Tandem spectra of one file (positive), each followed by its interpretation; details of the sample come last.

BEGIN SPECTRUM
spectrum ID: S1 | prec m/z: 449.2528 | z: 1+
[431.2423,1000] C25H35O6+ (H2O lost);[79.0548,974] C6H7+;[81.0341,967] C5H5O+;[357.2054,954] C22H29O4+ (C3H8O3 lost);[91.0546,843] C7H7+
[449.2528,840] C25H37O7+ (precursor);[121.0649,763] C8H9O+;[339.1948,718];[67.0550,650] C5H7+;[69.0706,620] C5H9+
[81.0705,584] C6H9+;[55.0550,546] C4H7+;[93.0704,525] C7H9+;[119.0857,518] C9H11+
END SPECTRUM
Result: Ion formula C25H37O7+; adduct and structure open. (p = 0.99). Energy setting: 27.5.

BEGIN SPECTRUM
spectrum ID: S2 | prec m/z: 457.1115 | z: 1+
[439.1010,1000] C17H20N4O8P+ (H2O lost);[243.0875,554];[359.1345,466] C17H19N4O5+ (H3PO4 lost);[457.1111,329] C17H22N4O9P+ (precursor);[172.0868,304] C10H10N3+
[81.0341,251] C5H5O+;[216.0766,215] C11H10N3O2+;[98.9846,181] H4O4P+;[69.0342,166] C4H5O+;[99.0445,129] C5H7O2+
[341.1242,114];[414.1054,112] C16H21N3O8P+ (HNCO lost);[396.0956,108] C16H19N3O7P+ (CH3NO2 lost);[117.0548,107] C5H9O3+
END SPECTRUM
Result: Neutral formula C17H21N4O9P ([M+H]+); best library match flavin mononucleotide, SMILES O=c1[nH]c(=O)nc2n(CC(O)C(O)C(O)COP(=O)(O)O)c3cc(C)c(C)cc3nc1-2. Energy setting: 27.5.

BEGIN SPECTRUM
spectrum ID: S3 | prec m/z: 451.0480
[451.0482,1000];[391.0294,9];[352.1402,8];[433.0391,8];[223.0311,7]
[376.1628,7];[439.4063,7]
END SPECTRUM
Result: Not annotated. Energy setting: 27.5.

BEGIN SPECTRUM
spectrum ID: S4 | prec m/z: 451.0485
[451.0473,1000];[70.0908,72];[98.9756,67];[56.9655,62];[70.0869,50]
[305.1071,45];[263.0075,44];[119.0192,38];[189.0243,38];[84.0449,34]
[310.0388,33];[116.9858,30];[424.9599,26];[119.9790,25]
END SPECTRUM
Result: Unassigned. Energy setting: 27.5.

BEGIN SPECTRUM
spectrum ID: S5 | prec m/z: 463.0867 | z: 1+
[287.0545,1000] C15H11O6+ (C6H8O6 lost);[153.0180,46] C7H5O4+;[288.0579,29];[463.0863,22] C21H19O12+ (precursor);[135.0440,20]
END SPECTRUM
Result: [M+H]+ of C21H18O12: Luteolin 7-glucuronide, O=C(O)C1OC(Oc2cc(O)c3c(=O)cc(-c4ccc(O)c(O)c4)oc3c2)C(O)C(O)C1O, or an isomer much like it. (p = 0.95). Energy setting: 27.5.
Possible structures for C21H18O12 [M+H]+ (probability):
  0.31 Luteolin 7-glucuronide, O=C(O)C1OC(Oc2cc(O)c3c(=O)cc(-c4ccc(O)c(O)c4)oc3c2)C(O)C(O)C1O
  0.05 Luteolin 3'-o-glucuronide, O=C(O)C1OC(Oc2cc(-c3cc(=O)c4c(O)cc(O)cc4o3)ccc2O)C(O)C(O)C1O
  0.64 not listed

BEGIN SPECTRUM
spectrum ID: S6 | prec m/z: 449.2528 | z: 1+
[81.0340,1000] C5H5O+;[91.0546,891] C7H7+;[357.2052,808];[119.0856,748] C9H11+;[79.0548,747] C6H7+
[67.0549,636] C5H7+;[339.1949,632] C22H27O3+ (C3H10O4 lost);[431.2420,612];[449.2525,540] C25H37O7+ (precursor);[81.0704,508] C6H9+
[121.0650,455] C8H9O+;[55.0550,453] C4H7+;[69.0706,453] C5H9+;[93.0702,439] C7H9+
END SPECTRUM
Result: Ion formula C25H37O7+; adduct and structure open. (p = 0.99). Energy setting: 27.5.

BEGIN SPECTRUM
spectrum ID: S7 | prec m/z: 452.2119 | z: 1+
[255.1225,1000] C13H19O5+ (C6H15NO6 lost);[135.0803,288] C9H11O+;[199.0961,288] C10H15O4+;[163.0755,194] C10H11O2+;[107.0860,156] C8H11+
[117.0700,155] C9H9+;[79.0549,121] C6H7+;[91.0548,118] C7H7+;[81.0341,85] C5H5O+;[181.0858,80] C10H13O3+
[93.0702,73] C7H9+;[85.0289,67] C4H5O2+;[72.0814,59];[67.0550,58] C5H7+
END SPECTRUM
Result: Ion C19H34NO11+, likely [M+NH4]+ of C19H30O11; structure open. (p = 0.97). Energy setting: 27.5.

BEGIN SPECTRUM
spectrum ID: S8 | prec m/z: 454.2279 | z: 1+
[257.1382,1000] C13H21O5+ (C6H15NO6 lost);[165.0910,803] C10H13O2+;[81.0341,708] C5H5O+;[119.0856,565] C9H11+;[91.0547,472] C7H7+
[137.0961,408] C9H13O+;[239.1275,331] C13H19O4+;[183.1014,222] C10H15O3+;[93.0703,217] C7H9+;[67.0551,201] C5H7+
[85.0289,196] C4H5O2+;[125.0961,194] C8H13O+;[95.0859,149] C7H11+;[109.1017,123] C8H13+
END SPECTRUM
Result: Ion C19H36NO11+, likely [M+NH4]+ of C19H32O11; structure open. (p = 0.98). Energy setting: 27.5.

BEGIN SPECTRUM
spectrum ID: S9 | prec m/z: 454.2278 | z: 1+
[257.1380,1000] C13H21O5+ (C6H15NO6 lost);[165.0909,715] C10H13O2+;[119.0856,690] C9H11+;[81.0340,564] C5H5O+;[91.0547,431] C7H7+
[137.0960,410] C9H13O+;[183.1016,193] C10H15O3+;[239.1277,176] C13H19O4+;[95.0860,163] C7H11+;[67.0549,158] C5H7+
[93.0703,143] C7H9+;[109.1013,127] C8H13+;[85.0290,118] C4H5O2+;[147.0804,89] C10H11O+
END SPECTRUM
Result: Ion C19H36NO11+, likely [M+NH4]+ of C19H32O11; structure open. (p = 0.98). Energy setting: 27.5.

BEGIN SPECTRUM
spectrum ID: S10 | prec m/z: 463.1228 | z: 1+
[313.0703,1000] C17H13O6+ (C5H10O5 lost);[343.0809,718] C18H15O7+ (C4H8O4 lost);[367.0808,444] C20H15O7+ (C2H8O4 lost);[397.0914,238] C21H17O8+ (CH6O3 lost);[427.1017,234] C22H19O9+ (2 H2O lost)
[409.0911,230] C22H17O8+ (3 H2O lost);[298.0468,216] C16H10O6+•;[328.0574,164] C17H12O7+•;[353.1017,150] C20H17O6+ (C2H6O5 lost);[339.0858,149] C19H15O6+ (C3H8O5 lost)
[445.1126,139] C22H21O10+ (H2O lost);[379.0807,125] C21H15O7+ (CH8O4 lost);[165.0182,116] C8H5O4+;[324.0621,112]
END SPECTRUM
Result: [M+H]+, C22H22O11, COc1cc(-c2cc(=O)c3c(O)c(C4OC(CO)C(O)C(O)C4O)c(O)cc3o2)ccc1O, Isoscoparin [level 2]. Energy setting: 27.5.

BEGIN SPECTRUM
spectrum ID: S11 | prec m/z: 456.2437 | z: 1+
[59.0499,1000] C3H7O+;[191.1641,563] C10H23O3+;[115.1120,327] C7H15O+;[85.0290,209] C4H5O2+;[57.0707,144] C4H9+
[127.0391,120] C6H7O3+;[69.0342,91] C4H5O+;[87.0082,91] C3H3O3+;[81.0341,79] C5H5O+;[105.0186,78] C3H5O4+
[97.0289,74] C5H5O2+;[173.1537,62] C10H21O2+;[109.0288,60] C6H5O2+;[145.0493,45] C6H9O4+
END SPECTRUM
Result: Ion C19H38NO11+, likely [M+NH4]+ of C19H34O11; structure open. Class: Fatty Acyls. (p = 0.99). Energy setting: 27.5.

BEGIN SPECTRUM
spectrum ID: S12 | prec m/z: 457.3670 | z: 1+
[411.3625,1000] C29H47O+ (CH2O2 lost);[95.0861,898] C7H11+;[107.0858,626] C8H11+;[81.0706,527] C6H9+;[119.0856,483] C9H11+
[121.1013,469] C9H13+;[189.1636,443] C14H21+;[163.1479,429] C12H19+;[203.1797,421] C15H23+;[109.1015,417] C8H13+
[93.0701,377] C7H9+;[177.1642,343] C13H21+;[133.1010,340] C10H13+;[67.0549,330] C5H7+
END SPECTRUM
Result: Ion C30H49O3+, likely [M+H]+ of C30H48O3; structure open. (p = 1.00). Energy setting: 27.5.
Possible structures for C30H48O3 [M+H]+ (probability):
  0.20 Oleanolic acid, CC1(C)CCC2(C(=O)O)CCC3(C)C(=CCC4C5(C)CCC(O)C(C)(C)C5CCC43C)C2C1
  0.17 Ursolic acid, CC1CCC2(C(=O)O)CCC3(C)C(=CCC4C5(C)CCC(O)C(C)(C)C5CCC43C)C2C1C
  0.06 Betulinic Acid, C=C(C)C1CCC2(C(=O)O)CCC3(C)C(CCC4C5(C)CCC(O)C(C)(C)C5CCC43C)C12
  0.04 28-oxoallobetulin, CC1(C)CCC23CCC4(C)C(CCC5C6(C)CCC(O)C(C)(C)C6CCC54C)C2C1OC3=O
  0.03 3alpha-hydroxy-12-oleanen-28-oic acid, CC1(C)CCC2(C(=O)O)CCC3(C)C(=CCC4C5(C)CC(O)CC(C)(C)C5CCC43C)C2C1
  0.50 not listed

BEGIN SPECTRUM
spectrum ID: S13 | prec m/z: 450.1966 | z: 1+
[85.0289,1000] C4H5O2+;[127.0390,847] C6H7O3+;[72.0814,734];[300.0580,591];[109.0287,471] C6H5O2+
[69.0342,460] C4H5O+;[81.0341,447] C5H5O+;[330.0685,402];[97.0288,325] C5H5O2+;[87.0082,322] C3H3O3+
[105.0185,315] C3H5O4+;[159.0289,262] C6H7O5+;[167.1066,259] C10H15O2+;[120.0809,250]
END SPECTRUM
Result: Ion formula C19H32NO11+; adduct and structure open. (p = 0.99). Energy setting: 27.5.

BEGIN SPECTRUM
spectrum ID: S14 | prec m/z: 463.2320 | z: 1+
[463.2314,1000] C25H35O8+ (precursor);[97.1016,563] C7H13+;[55.0551,557] C4H7+;[79.0549,513] C6H7+;[69.0706,506] C5H9+
[81.0341,491] C5H5O+;[191.1066,471] C12H15O2+;[125.0961,417] C8H13O+;[107.0495,380] C7H7O+;[91.0547,370] C7H7+
[189.1119,368] C9H17O4+;[67.0550,367] C5H7+;[81.0705,333] C6H9+;[83.0861,305] C6H11+
END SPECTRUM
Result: Ion formula C25H35O8+; adduct and structure open. (p = 0.99). Energy setting: 27.5.

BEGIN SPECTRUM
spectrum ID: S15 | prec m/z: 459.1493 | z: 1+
[183.0651,1000] C9H11O4+;[137.0596,897] C8H9O2+;[170.0573,397] C8H10O4+•;[85.0290,309] C4H5O2+;[211.0961,281] C11H15O4+
[177.0546,269] C10H9O3+;[81.0341,253] C5H5O+;[209.0806,251] C11H13O4+;[223.0960,247] C12H15O4+;[69.0342,219] C4H5O+
[155.0339,182] C7H7O4+;[87.0081,153] C3H3O3+;[109.0650,149] C7H9O+;[131.0491,147] C9H7O+
END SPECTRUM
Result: Ion C20H27O12+, likely [M+H]+ of C20H26O12; structure open. (p = 0.84). Energy setting: 27.5.

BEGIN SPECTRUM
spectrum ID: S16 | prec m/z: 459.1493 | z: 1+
[183.0651,1000] C9H11O4+;[137.0596,897] C8H9O2+;[170.0573,397] C8H10O4+•;[85.0290,309] C4H5O2+;[211.0961,281] C11H15O4+
[177.0546,269] C10H9O3+;[81.0341,253] C5H5O+;[209.0806,251] C11H13O4+;[223.0960,247] C12H15O4+;[69.0342,219] C4H5O+
[155.0339,182] C7H7O4+;[87.0081,153] C3H3O3+;[109.0650,149] C7H9O+;[131.0491,147] C9H7O+
END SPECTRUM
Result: Ion C20H27O12+, likely [M+H]+ of C20H26O12; structure open. (p = 0.84). Energy setting: 27.5.

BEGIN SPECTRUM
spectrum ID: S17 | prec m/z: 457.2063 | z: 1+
[133.1011,1000] C10H13+;[173.1324,631] C13H17+;[191.1428,526] C13H19O+;[131.0854,264] C10H11+;[105.0702,231] C8H9+
[85.0289,153] C4H5O2+;[209.1534,113] C13H21O2+;[177.0544,106] C10H9O3+;[127.0391,84] C6H7O3+;[145.1011,84] C11H13+
[91.0547,77] C7H7+;[81.0705,76] C6H9+;[107.0858,71] C8H11+;[158.1089,70]
END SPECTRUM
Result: Ion formula C22H33O10+; adduct and structure open. (p = 1.00). Energy setting: 27.5.

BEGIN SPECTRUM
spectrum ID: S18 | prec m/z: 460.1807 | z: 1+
[195.1014,1000] C11H15O3+;[85.0289,856] C4H5O2+;[127.0390,657] C6H7O3+;[97.0288,366] C5H5O2+;[81.0341,352] C5H5O+
[145.0493,332] C6H9O4+;[109.0286,329] C6H5O2+;[87.0082,324] C3H3O3+;[154.0623,323] C8H10O3+•;[69.0342,306] C4H5O+
[135.0804,247] C9H11O+;[105.0185,243] C3H5O4+;[159.0287,225] C6H7O5+;[99.0444,162] C5H7O2+
END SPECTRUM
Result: Ion C20H30NO11+, likely [M+NH4]+ of C20H26O11; structure open. (p = 1.00). Energy setting: 27.5.
Possible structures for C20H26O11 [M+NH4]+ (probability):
  0.11 C=CCc1cc(OC)c(OC2OC(COC(=O)CC(=O)O)C(O)C(O)C2O)c(OC)c1 (in silico)
  0.89 not listed

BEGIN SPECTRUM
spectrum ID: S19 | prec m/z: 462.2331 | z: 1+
[73.0291,1000] C3H5O2+;[115.0392,673] C5H7O3+;[97.0288,665] C5H5O2+;[85.0289,648] C4H5O2+;[151.1117,550] C10H15O+
[109.0651,504] C7H9O+;[57.0343,411] C3H5O+;[69.0342,356] C4H5O+;[145.0495,291] C6H9O4+;[127.0389,259] C6H7O3+
[133.0496,189] C5H9O4+;[61.0293,159] C2H5O2+;[81.0341,92] C5H5O+;[150.0764,86] C5H12NO4+
END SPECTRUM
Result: Ion C21H36NO10+, likely [M+NH4]+ of C21H32O10; structure open. (p = 0.98). Energy setting: 27.5.
Possible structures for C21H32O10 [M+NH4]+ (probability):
  0.05 Cc1ccc(C(C)C)cc1OC1OC(COC2OCC(O)C(O)C2O)C(O)C(O)C1O (in silico)
  0.05 Cc1ccc(C(C)C)c(OC2OC(COC3OCC(O)C(O)C3O)C(O)C(O)C2O)c1 (in silico)
  0.90 not listed

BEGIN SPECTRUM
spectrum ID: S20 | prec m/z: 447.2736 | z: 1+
[91.0546,1000] C7H7+;[93.0703,637] C7H9+;[67.0549,630] C5H7+;[79.0548,588] C6H7+;[81.0704,556] C6H9+
[105.0701,382] C8H9+;[133.1010,271] C10H13+;[447.2730,266] C26H39O6+ (precursor);[95.0859,247] C7H11+;[121.1012,212] C9H13+
[55.0550,197] C4H7+;[107.0858,190] C8H11+;[69.0705,183] C5H9+;[119.0857,177] C9H11+
END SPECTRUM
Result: Ion formula C26H39O6+; adduct and structure open. (p = 0.99). Energy setting: 27.5.

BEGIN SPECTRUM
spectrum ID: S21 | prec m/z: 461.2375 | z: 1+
[85.0289,1000] C4H5O2+;[127.0390,989] C6H7O3+;[177.1636,718] C13H21+;[195.1742,712] C13H23O+;[69.0342,684] C4H5O+
[81.0341,631] C5H5O+;[109.0286,630] C6H5O2+;[213.1847,611] C13H25O2+;[69.0706,474] C5H9+;[87.0082,391] C3H3O3+
[95.0860,385] C7H11+;[97.0288,361] C5H5O2+;[159.0288,343] C6H7O5+;[121.1012,317] C9H13+
END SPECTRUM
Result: Ion formula C22H37O10+; adduct and structure open. (p = 0.99). Energy setting: 27.5.

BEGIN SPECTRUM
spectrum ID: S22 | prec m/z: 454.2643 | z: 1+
[85.0290,1000] C4H5O2+;[73.0291,775] C3H5O2+;[97.0288,615] C5H5O2+;[145.0494,433] C6H9O4+;[115.0392,415] C5H7O3+
[69.0342,392] C4H5O+;[57.0343,342] C3H5O+;[127.0390,291] C6H7O3+;[61.0292,170] C2H5O2+;[69.0706,169] C5H9+
[285.1007,165];[163.0600,145] C6H11O5+;[81.0341,121] C5H5O+;[133.0497,119] C5H9O4+
END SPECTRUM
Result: Ion C20H40NO10+, likely [M+NH4]+ of C20H36O10; structure open. Class: Fatty Acyls. (p = 0.98). Energy setting: 27.5.

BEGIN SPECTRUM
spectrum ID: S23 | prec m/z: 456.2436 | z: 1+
[59.0500,1000] C3H7O+;[191.1640,551] C10H23O3+;[115.1120,296] C7H15O+;[85.0290,207] C4H5O2+;[57.0707,132] C4H9+
[127.0390,98] C6H7O3+;[69.0342,86] C4H5O+;[87.0082,84] C3H3O3+;[105.0185,76] C3H5O4+;[81.0341,74] C5H5O+
[173.1538,68] C10H21O2+;[97.0287,63] C5H5O2+;[109.0288,58] C6H5O2+;[145.0496,34]
END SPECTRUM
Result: Ion C19H38NO11+, likely [M+NH4]+ of C19H34O11; structure open. Class: Fatty Acyls. (p = 0.99). Energy setting: 27.5.

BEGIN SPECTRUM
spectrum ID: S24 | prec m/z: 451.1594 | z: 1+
[259.0964,1000] C15H15O4+ (C7H12O6 lost);[97.0652,799] C6H9O+;[215.0702,374] C13H11O3+;[163.0389,328] C9H7O3+;[173.0233,284]
[161.0233,161] C9H5O3+;[69.0707,87] C5H9+;[79.0548,82] C6H7+;[135.0442,49] C8H7O2+;[145.0279,46] C9H5O2+
[159.0435,45] C10H7O2+;[55.0185,34];[117.0338,31];[67.0548,29]
END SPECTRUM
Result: Ion formula probably C22H27O10+. (p = 0.82). Energy setting: 27.5.

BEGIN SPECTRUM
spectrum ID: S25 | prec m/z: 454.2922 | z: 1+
[313.2732,1000] C19H37O3+ (C2H8NO4P lost);[62.0608,242] C2H8NO+;[57.0707,203] C4H9+;[71.0862,138] C5H11+;[282.2787,111] C18H36NO+ (C3H9O6P lost)
[85.1017,88] C6H13+;[95.0860,74] C7H11+;[155.0102,63] C3H8O5P+;[393.2394,58] C19H38O6P+ (C2H7NO lost);[81.0705,55] C6H9+
[98.9846,52] H4O4P+;[67.0550,46] C5H7+;[83.0861,40] C6H11+;[57.0343,38]
END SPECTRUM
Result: Level 3: LPE 16:0 | C21H44NO7P | [M+H]+. Energy setting: 27.5.

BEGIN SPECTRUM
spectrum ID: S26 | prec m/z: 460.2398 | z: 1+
[72.0815,1000] C4H10N+;[230.0770,592] C8H12N3O5+;[329.1452,378] C13H21N4O6+ (C6H13NO2 lost);[88.0398,222] C3H6NO2+;[87.0558,203] C3H7N2O+
[86.0970,202] C5H12N+;[184.0716,183] C7H10N3O3+;[143.0451,182] C5H7N2O3+;[202.0821,177] C7H12N3O4+;[98.0240,156] C4H4NO2+
[185.0557,153] C7H9N2O4+;[231.1700,117] C11H23N2O3+;[167.0451,111] C7H7N2O3+;[70.0294,103] C3H4NO+
END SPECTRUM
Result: Ion C19H34N5O8+, likely [M+H]+ of C19H33N5O8; structure open. (p = 0.98). Energy setting: 27.5.
Possible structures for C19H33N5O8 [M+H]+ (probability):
  0.09 CC(C)CC(NC(=O)C(NC(=O)C(CC(=O)O)NC(=O)C(N)CC(N)=O)C(C)C)C(=O)O (in silico)
  0.03 CCC(C)C(NC(=O)C(NC(=O)C(CC(=O)O)NC(=O)C(N)CC(N)=O)C(C)C)C(=O)O (in silico)
  0.88 not listed

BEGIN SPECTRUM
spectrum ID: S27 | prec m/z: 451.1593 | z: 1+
[259.0962,1000] C15H15O4+ (C7H12O6 lost);[97.0652,710] C6H9O+;[163.0388,371] C9H7O3+;[215.0699,291] C13H11O3+;[173.0232,218]
[69.0705,91] C5H9+;[79.0549,73] C6H7+;[161.0233,68] C9H5O3+;[135.0438,55] C8H7O2+;[145.0283,45] C9H5O2+
[55.0185,32];[260.0995,32];[117.0337,30];[67.0549,29]
END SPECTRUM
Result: Ion formula probably C22H27O10+. (p = 0.82). Energy setting: 27.5.

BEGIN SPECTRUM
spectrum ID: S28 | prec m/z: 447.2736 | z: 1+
[91.0546,1000] C7H7+;[93.0703,637] C7H9+;[67.0549,630] C5H7+;[79.0548,588] C6H7+;[81.0704,556] C6H9+
[105.0701,382] C8H9+;[133.1010,271] C10H13+;[447.2730,266] C26H39O6+ (precursor);[95.0859,247] C7H11+;[121.1012,212] C9H13+
[55.0550,197] C4H7+;[107.0858,190] C8H11+;[69.0705,183] C5H9+;[119.0857,177] C9H11+
END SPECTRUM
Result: Ion formula C26H39O6+; adduct and structure open. (p = 0.99). Energy setting: 27.5.

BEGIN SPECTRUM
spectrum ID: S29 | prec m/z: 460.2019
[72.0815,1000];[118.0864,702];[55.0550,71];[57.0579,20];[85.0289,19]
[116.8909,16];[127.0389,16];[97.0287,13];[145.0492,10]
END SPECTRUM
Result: No annotation. Energy setting: 27.5.

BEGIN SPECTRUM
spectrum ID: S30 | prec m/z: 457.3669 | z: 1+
[411.3622,1000] C29H47O+ (CH2O2 lost);[95.0860,841] C7H11+;[107.0858,625] C8H11+;[163.1483,497] C12H19+;[121.1013,473] C9H13+
[109.1014,465] C8H13+;[81.0705,455] C6H9+;[119.0860,454] C9H11+;[203.1792,441] C15H23+;[93.0703,386] C7H9+
[189.1641,375] C14H21+;[133.1009,339] C10H13+;[177.1638,334] C13H21+;[105.0703,306] C8H9+
END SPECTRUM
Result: Ion C30H49O3+, likely [M+H]+ of C30H48O3; structure open. (p = 0.95). Energy setting: 27.5.
Possible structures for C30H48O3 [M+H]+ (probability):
  0.30 Oleanolic acid, CC1(C)CCC2(C(=O)O)CCC3(C)C(=CCC4C5(C)CCC(O)C(C)(C)C5CCC43C)C2C1
  0.15 Ursolic acid, CC1CCC2(C(=O)O)CCC3(C)C(=CCC4C5(C)CCC(O)C(C)(C)C5CCC43C)C2C1C
  0.08 CC(C)=C1CCC2(C(=O)O)CCC3(C)C(CCC4C5(C)CCC(O)C(C)(C)C5CCC43C)C12
  0.04 28-oxoallobetulin, CC1(C)CCC23CCC4(C)C(CCC5C6(C)CCC(O)C(C)(C)C6CCC54C)C2C1OC3=O
  0.03 Maprounic acid, CC1(C)CCC2(C(=O)O)CC=C3C(C)(CCC4C3(C)CCC3C(C)(C)C(O)CCC43C)C2C1
  0.40 not listed

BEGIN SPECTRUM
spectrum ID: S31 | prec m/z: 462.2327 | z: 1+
[73.0291,1000] C3H5O2+;[85.0290,764] C4H5O2+;[97.0288,498] C5H5O2+;[69.0342,328] C4H5O+;[145.0495,292] C6H9O4+
[115.0391,287] C5H7O3+;[109.0650,277] C7H9O+;[133.0495,276] C5H9O4+;[151.1116,241] C10H15O+;[127.0390,225] C6H7O3+
[57.0343,176] C3H5O+;[61.0292,175] C2H5O2+;[313.0700,121];[55.0186,100] C3H3O+
END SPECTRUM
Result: Ion C21H36NO10+, likely [M+NH4]+ of C21H32O10; structure open. (p = 0.97). Energy setting: 27.5.
Possible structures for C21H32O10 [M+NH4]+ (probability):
  0.05 Cc1ccc(C(C)C)cc1OC1OC(COC2OCC(O)C(O)C2O)C(O)C(O)C1O (in silico)
  0.05 Cc1ccc(C(C)C)c(OC2OC(COC3OCC(O)C(O)C3O)C(O)C(O)C2O)c1 (in silico)
  0.90 not listed

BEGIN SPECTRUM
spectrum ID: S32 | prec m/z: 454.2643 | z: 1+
[85.0290,1000] C4H5O2+;[73.0291,776] C3H5O2+;[97.0288,581] C5H5O2+;[69.0342,406] C4H5O+;[145.0494,404] C6H9O4+
[133.0495,300] C5H9O4+;[127.0390,296] C6H7O3+;[115.0392,278] C5H7O3+;[57.0343,185] C3H5O+;[61.0292,156] C2H5O2+
[163.0598,126] C6H11O5+;[69.0706,106] C5H9+;[55.0187,97] C3H3O+;[81.0341,83] C5H5O+
END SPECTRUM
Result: Ion C20H40NO10+, likely [M+NH4]+ of C20H36O10; structure open. (p = 0.99). Energy setting: 27.5.

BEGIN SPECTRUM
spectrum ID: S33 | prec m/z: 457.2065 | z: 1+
[191.1429,1000] C13H19O+;[127.0390,807] C6H7O3+;[85.0290,763] C4H5O2+;[81.0341,524] C5H5O+;[109.0287,520] C6H5O2+
[69.0342,467] C4H5O+;[135.0804,462] C9H11O+;[145.0495,368] C6H9O4+;[457.2063,348] C22H33O10+ (precursor);[159.0288,336] C6H7O5+
[87.0082,317] C3H3O3+;[123.0806,238] C8H11O+;[97.0288,237] C5H5O2+;[105.0186,230] C3H5O4+
END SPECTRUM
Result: Ion formula C22H33O10+; adduct and structure open. (p = 0.97). Energy setting: 27.5.

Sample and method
Organism listed for the study: Oenanthe javanica
Instrument: Q Exactive
Dataset: Reference metabolome of Oenanthe javanica, several tissues, redundant spectra removed
